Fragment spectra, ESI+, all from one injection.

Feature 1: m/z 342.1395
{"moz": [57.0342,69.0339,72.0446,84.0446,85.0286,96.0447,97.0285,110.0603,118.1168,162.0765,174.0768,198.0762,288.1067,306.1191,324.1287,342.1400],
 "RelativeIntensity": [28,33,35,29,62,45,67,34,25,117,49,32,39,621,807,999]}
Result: Likely formula C12H23NO10 ([M+H]+, ion C12H24NO10+). Estimated probability 0.97. Observed at 1.2 min.
Peaks:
69.0339 C4H5O+
72.0446 C3H6NO+
85.0286 C4H5O2+
96.0447 C5H6NO+
97.0285 C5H5O2+
110.0603 C6H8NO+
162.0765 C6H12NO4+
174.0768 C7H12NO4+
198.0762 C9H12NO4+
306.1191 C12H20NO8+ (loss of 2 H2O)
324.1287 C12H22NO9+ (loss of H2O)
342.1400 C12H24NO10+ (precursor)
Possible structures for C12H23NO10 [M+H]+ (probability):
6-(alpha-glucosaminyl)-1D-myo-inositol, NC1C(OC2C(O)C(O)C(O)C(O)C2O)OC(CO)C(O)C1O, p=7%
O=CC(NCC(=O)C(O)C(O)C(O)CO)C(O)C(O)C(O)CO (in silico), p=5%
NC1C(OC(C(O)C=O)C(O)C(O)CO)OC(CO)C(O)C1O, p=4%
O=C(CNC1C(O)OC(CO)C(O)C1O)C(O)C(O)C(O)CO, p=3%
NC(C=O)C(O)C(OC1OC(CO)C(O)C(O)C1O)C(O)CO, p=3%
other, p=78%

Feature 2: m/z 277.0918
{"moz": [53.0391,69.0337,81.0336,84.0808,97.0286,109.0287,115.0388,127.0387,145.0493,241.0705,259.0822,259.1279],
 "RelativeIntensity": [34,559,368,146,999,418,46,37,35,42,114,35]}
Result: Level 4: C11H17O8+. Observed at 1.3 min.
Peaks:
69.0337 C4H5O+
81.0336 C5H5O+
97.0286 C5H5O2+
109.0287 C6H5O2+
115.0388 C5H7O3+
241.0705 C11H13O6+ (loss of 2 H2O)
259.0822 C11H15O7+ (loss of H2O)

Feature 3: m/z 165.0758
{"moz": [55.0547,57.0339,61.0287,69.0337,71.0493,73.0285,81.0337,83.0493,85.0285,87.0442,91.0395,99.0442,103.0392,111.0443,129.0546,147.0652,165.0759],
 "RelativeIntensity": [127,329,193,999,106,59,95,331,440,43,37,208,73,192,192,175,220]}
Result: Composition C6H13O5+; not identified further. Class: Organooxygen compounds. Estimated probability 1.00. Observed at 1.4 min.
Peaks:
55.0547 C4H7+
57.0339 C3H5O+
61.0287 C2H5O2+
69.0337 C4H5O+ (loss of C2H8O4)
71.0493 C4H7O+ (loss of C2H6O4)
73.0285 C3H5O2+ (loss of C3H8O3)
81.0337 C5H5O+ (loss of CH8O4)
83.0493 C5H7O+ (loss of CH6O4)
85.0285 C4H5O2+ (loss of C2H8O3)
87.0442 C4H7O2+ (loss of C2H6O3)
99.0442 C5H7O2+ (loss of CH6O3)
103.0392 C4H7O3+ (loss of C2H6O2)
111.0443 C6H7O2+ (loss of 3 H2O)
129.0546 C6H9O3+ (loss of 2 H2O)
147.0652 C6H11O4+ (loss of H2O)
165.0759 C6H13O5+ (precursor)

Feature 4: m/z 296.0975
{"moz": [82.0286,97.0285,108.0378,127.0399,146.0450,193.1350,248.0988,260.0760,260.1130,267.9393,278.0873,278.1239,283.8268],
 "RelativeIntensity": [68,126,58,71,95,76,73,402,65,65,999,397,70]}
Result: Likely formula C10H17NO9 ([M+H]+, ion C10H18NO9+). Estimated probability 0.95. Observed at 1.4 min.
Peaks:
82.0286 C4H4NO+
97.0285 C5H5O2+
127.0399 C6H7O3+
146.0450 C5H8NO4+
260.0760 C10H14NO7+ (loss of 2 H2O)
278.0873 C10H16NO8+ (loss of H2O)

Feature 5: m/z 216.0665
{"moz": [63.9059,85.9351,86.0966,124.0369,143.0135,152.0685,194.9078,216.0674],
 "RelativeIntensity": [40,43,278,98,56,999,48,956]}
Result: Likely formula C7H15NO3S ([M+Na]+, ion C7H15NNaO3S+). Class: Carboxylic acids and derivatives. Another ion of the same compound would help confirm this. Estimated probability 0.91. Observed at 1.5 min.
Peaks:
86.0966 C5H12N+
124.0369 C4H7NNaO2+ (loss of C3H8OS)
143.0135 C4H8NaO2S+ (loss of C3H7NO)
152.0685 C6H11NNaO2+ (loss of CH4OS)
216.0674 C7H15NNaO3S+ (precursor)

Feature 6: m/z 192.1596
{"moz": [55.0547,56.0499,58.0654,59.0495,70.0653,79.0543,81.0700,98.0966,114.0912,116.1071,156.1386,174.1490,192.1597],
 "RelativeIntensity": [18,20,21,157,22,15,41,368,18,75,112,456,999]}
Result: [M+H]+ of Triisopropanolamine (C9H21NO3); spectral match. CC(O)CN(CC(C)O)CC(C)O. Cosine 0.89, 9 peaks. Observed at 1.5 min.
Peaks:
59.0495 C3H7O+
81.0700 C6H9+
98.0966 C6H12N+ (loss of C3H10O3)
114.0912 C6H12NO+ (loss of C3H10O2)
116.1071 C6H14NO+ (loss of C3H8O2)
156.1386 C9H18NO+ (loss of 2 H2O)
174.1490 C9H20NO2+ (loss of H2O)
192.1597 C9H22NO3+ (precursor)

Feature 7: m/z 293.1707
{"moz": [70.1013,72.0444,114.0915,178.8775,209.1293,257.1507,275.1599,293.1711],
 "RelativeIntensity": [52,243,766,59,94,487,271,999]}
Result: Likely formula C12H24N2O6 ([M+H]+, ion C12H25N2O6+). Estimated probability 0.99. Observed at 1.6 min.
Peaks:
72.0444 C3H6NO+
114.0915 C6H12NO+
209.1293 C11H17N2O2+ (loss of CH8O4)
257.1507 C12H21N2O4+ (loss of 2 H2O)
275.1599 C12H23N2O5+ (loss of H2O)
293.1711 C12H25N2O6+ (precursor)

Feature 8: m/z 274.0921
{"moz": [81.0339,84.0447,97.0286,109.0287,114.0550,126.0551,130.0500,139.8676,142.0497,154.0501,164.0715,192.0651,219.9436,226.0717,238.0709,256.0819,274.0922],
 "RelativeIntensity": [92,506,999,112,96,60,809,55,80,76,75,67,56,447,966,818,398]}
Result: Composition C11H16NO7+; not identified further. Class: Carboxylic acids and derivatives. Estimated probability 0.99. Observed at 1.6 min.
Peaks:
81.0339 C5H5O+
84.0447 C4H6NO+
97.0286 C5H5O2+
109.0287 C6H5O2+
114.0550 C5H8NO2+
126.0551 C6H8NO2+
130.0500 C5H8NO3+
142.0497 C6H8NO3+
154.0501 C7H8NO3+
164.0715 C9H10NO2+
192.0651 C10H10NO3+ (loss of CH6O4)
226.0717 C10H12NO5+ (loss of CH4O2)
238.0709 C11H12NO5+ (loss of 2 H2O)
256.0819 C11H14NO6+ (loss of H2O)
274.0922 C11H16NO7+ (precursor)
Possible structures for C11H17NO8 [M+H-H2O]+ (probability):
N-Fructosyl pyroglutamate, O=C(O)C1CCC(=O)N1CC1(O)OC(CO)C(O)C1O, p=12%
O=C(O)C1CCC(=O)N1CC1(O)OCC(O)C(O)C1O, p=7%
O=C(CN1C(=O)CCC1C(=O)O)C(O)C(O)C(O)CO, p=4%
other, p=77%

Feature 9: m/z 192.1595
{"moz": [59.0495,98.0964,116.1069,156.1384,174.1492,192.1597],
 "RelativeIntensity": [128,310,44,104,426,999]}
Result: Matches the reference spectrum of Triisopropanolamine. Formula C9H21NO3, ion [M+H]+, structure CC(O)CN(CC(C)O)CC(C)O. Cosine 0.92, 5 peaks. Observed at 2.2 min.
Peaks:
59.0495 C3H7O+
98.0964 C6H12N+ (loss of C3H10O3)
116.1069 C6H14NO+ (loss of C3H8O2)
156.1384 C9H18NO+ (loss of 2 H2O)
174.1492 C9H20NO2+ (loss of H2O)
192.1597 C9H22NO3+ (precursor)

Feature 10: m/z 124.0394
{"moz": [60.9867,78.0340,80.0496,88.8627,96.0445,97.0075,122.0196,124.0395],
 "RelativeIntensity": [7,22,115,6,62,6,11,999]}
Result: Composition C6H6NO2+; not identified further. Class: Pyridines and derivatives. Estimated probability 1.00. Observed at 2.2 min.
Peaks:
78.0340 C5H4N+ (loss of CH2O2)
80.0496 C5H6N+ (loss of CO2)
96.0445 C5H6NO+ (loss of CO)
124.0395 C6H6NO2+ (precursor)

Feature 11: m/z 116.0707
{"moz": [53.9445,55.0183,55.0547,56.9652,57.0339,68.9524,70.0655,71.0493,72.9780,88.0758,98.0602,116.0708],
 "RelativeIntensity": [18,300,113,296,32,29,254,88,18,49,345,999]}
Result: Composition C5H10NO2+; not identified further. Estimated probability 1.00. Observed at 2.8 min.
Peaks:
55.0183 C3H3O+ (loss of C2H7NO)
55.0547 C4H7+ (loss of CH3NO2)
57.0339 C3H5O+ (loss of C2H5NO)
70.0655 C4H8N+ (loss of CH2O2)
71.0493 C4H7O+ (loss of CH3NO)
88.0758 C4H10NO+ (loss of CO)
98.0602 C5H8NO+ (loss of H2O)
116.0708 C5H10NO2+ (precursor)

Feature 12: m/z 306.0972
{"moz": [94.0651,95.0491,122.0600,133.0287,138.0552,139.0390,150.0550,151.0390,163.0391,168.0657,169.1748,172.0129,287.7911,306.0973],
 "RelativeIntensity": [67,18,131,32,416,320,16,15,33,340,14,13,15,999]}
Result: Likely formula C15H15NO6 ([M+H]+, ion C15H16NO6+). Estimated probability 0.98. Observed at 4.7 min.
Peaks:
94.0651 C6H8N+
95.0491 C6H7O+
122.0600 C7H8NO+
133.0287 C8H5O2+
138.0552 C7H8NO2+
139.0390 C7H7O3+
163.0391 C9H7O3+
168.0657 C8H10NO3+
306.0973 C15H16NO6+ (precursor)
Possible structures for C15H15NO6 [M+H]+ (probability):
Nc1c(O)cc(C2Oc3cc(O)cc(O)c3CC2O)cc1O, p=15%
Nc1cc(C2Oc3cc(O)cc(O)c3CC2O)cc(O)c1O (in silico), p=4%
other, p=81%

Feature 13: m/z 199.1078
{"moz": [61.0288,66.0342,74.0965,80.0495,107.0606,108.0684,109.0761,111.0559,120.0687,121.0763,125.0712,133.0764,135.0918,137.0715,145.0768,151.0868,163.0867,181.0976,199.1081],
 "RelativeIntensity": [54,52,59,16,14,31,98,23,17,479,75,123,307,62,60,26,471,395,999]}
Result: Likely formula C9H14N2O3 ([M+H]+, ion C9H15N2O3+). Class: Diazines. Estimated probability 0.98. Observed at 4.8 min.
Peaks:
61.0288 C2H5O2+
66.0342 C4H4N+
74.0965 C4H12N+
109.0761 C6H9N2+ (loss of C3H6O3)
111.0559 C5H7N2O+ (loss of C4H8O2)
121.0763 C7H9N2+ (loss of C2H6O3)
125.0712 C6H9N2O+ (loss of C3H6O2)
133.0764 C8H9N2+ (loss of CH6O3)
135.0918 C8H11N2+ (loss of CH2O2 + H2O)
137.0715 C7H9N2O+ (loss of C2H6O2)
145.0768 C9H9N2+ (loss of 3 H2O)
151.0868 C8H11N2O+ (loss of CH4O2)
163.0867 C9H11N2O+ (loss of 2 H2O)
181.0976 C9H13N2O2+ (loss of H2O)
199.1081 C9H15N2O3+ (precursor)
Possible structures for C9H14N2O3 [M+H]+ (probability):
2-Methyl-3-(2',3',4'-trihydroxybutyl)pyrazine, Cc1nccnc1CC(O)C(O)CO, p=26%
4-(6-methylpyrazin-2-yl)butane-1,2,3-triol, Cc1cncc(CC(O)C(O)CO)n1, p=22%
other, p=52%

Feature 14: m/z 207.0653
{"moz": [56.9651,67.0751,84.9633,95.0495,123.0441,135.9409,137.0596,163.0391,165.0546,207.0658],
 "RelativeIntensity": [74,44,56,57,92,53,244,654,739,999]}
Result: Composition C11H11O4+; not identified further. Estimated probability 0.98. Observed at 5.5 min.
Peaks:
95.0495 C6H7O+
123.0441 C7H7O2+ (loss of C4H4O2)
137.0596 C8H9O2+ (loss of C3H2O2)
163.0391 C9H7O3+ (loss of C2H4O)
165.0546 C9H9O3+ (loss of C2H2O)
207.0658 C11H11O4+ (precursor)

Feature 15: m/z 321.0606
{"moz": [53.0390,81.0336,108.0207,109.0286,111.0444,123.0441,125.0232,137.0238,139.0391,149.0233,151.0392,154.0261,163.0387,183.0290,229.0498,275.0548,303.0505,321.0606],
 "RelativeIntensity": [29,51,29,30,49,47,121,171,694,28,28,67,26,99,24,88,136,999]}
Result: Composition C15H13O8+; not identified further. Class: Benzopyrans. Estimated probability 0.99. Observed at 5.9 min.
Peaks:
53.0390 C4H5+
81.0336 C5H5O+
109.0286 C6H5O2+
111.0444 C6H7O2+
123.0441 C7H7O2+
125.0232 C6H5O3+
137.0238 C7H5O3+
139.0391 C7H7O3+
149.0233 C8H5O3+
151.0392 C8H7O3+
183.0290 C8H7O5+
275.0548 C14H11O6+ (loss of CH2O2)
303.0505 C15H11O7+ (loss of H2O)
321.0606 C15H13O8+ (precursor)

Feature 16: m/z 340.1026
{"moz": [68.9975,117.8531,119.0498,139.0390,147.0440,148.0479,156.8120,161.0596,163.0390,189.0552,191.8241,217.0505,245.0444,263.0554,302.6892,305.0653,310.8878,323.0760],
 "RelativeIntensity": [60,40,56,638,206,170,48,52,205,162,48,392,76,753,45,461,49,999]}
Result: Likely formula C15H14O8 ([M+NH4]+, ion C15H18NO8+). Estimated probability 0.98. Observed at 6.4 min.
Peaks:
68.9975 C3HO2+
119.0498 C8H7O+
139.0390 C7H7O3+
147.0440 C9H7O2+
161.0596 C10H9O2+
163.0390 C9H7O3+
189.0552 C11H9O3+
217.0505 C12H9O4+
245.0444 C13H9O5+ (loss of C2H9NO3)
263.0554 C13H11O6+ (loss of C2H7NO2)
305.0653 C15H13O7+ (loss of H2O + NH3)
323.0760 C15H15O8+ (loss of NH3)

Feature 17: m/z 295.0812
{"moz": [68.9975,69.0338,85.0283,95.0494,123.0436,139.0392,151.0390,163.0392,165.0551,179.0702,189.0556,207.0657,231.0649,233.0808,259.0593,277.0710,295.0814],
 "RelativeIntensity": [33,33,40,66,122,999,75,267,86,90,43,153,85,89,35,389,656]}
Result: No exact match. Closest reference: teadenol A, C=C1C=C(C(=O)O)OC2Cc3c(O)cc(O)cc3OC12 ([M+H]+ 277.0707), shifted by +18.0106 (+H2O). Ion formula C14H15O7+. The link is tentative. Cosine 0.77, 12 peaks. Observed at 6.8 min.
Peaks:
68.9975 C3HO2+
95.0494 C6H7O+
123.0436 C7H7O2+
139.0392 C7H7O3+
151.0390 C8H7O3+
163.0392 C9H7O3+
165.0551 C9H9O3+
231.0649 C13H11O4+ (loss of CH2O2 + H2O)
277.0710 C14H13O6+ (loss of H2O)
295.0814 C14H15O7+ (precursor)

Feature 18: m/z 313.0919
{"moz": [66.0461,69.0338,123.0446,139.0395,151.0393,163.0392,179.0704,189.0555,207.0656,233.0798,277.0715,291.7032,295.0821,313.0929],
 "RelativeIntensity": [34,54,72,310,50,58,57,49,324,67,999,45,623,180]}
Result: Composition C14H17O8+; not identified further. Estimated probability 0.92. Observed at 7.0 min.
Peaks:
69.0338 C4H5O+
123.0446 C7H7O2+
139.0395 C7H7O3+
151.0393 C8H7O3+
163.0392 C9H7O3+
179.0704 C10H11O3+
189.0555 C11H9O3+
207.0656 C11H11O4+
277.0715 C14H13O6+ (loss of 2 H2O)
295.0821 C14H15O7+ (loss of H2O)
313.0929 C14H17O8+ (precursor)

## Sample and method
Organism or sample type: Camellia sinensis
Mass spectrometer: Thermo Q-Exactive Focus
Study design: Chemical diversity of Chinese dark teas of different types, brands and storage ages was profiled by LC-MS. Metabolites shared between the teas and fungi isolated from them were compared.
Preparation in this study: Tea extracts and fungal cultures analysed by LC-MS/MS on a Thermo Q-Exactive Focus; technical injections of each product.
Factory: Shaanxi Jingyang Bai Fu Brick Tea Co. Ltd
Time: 3 years storage
Material: dark tea leaves
Treatment: Fuzhuan brick tea
Data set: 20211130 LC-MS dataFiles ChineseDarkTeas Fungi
Keywords: Chinese dark teas, fungi
Repository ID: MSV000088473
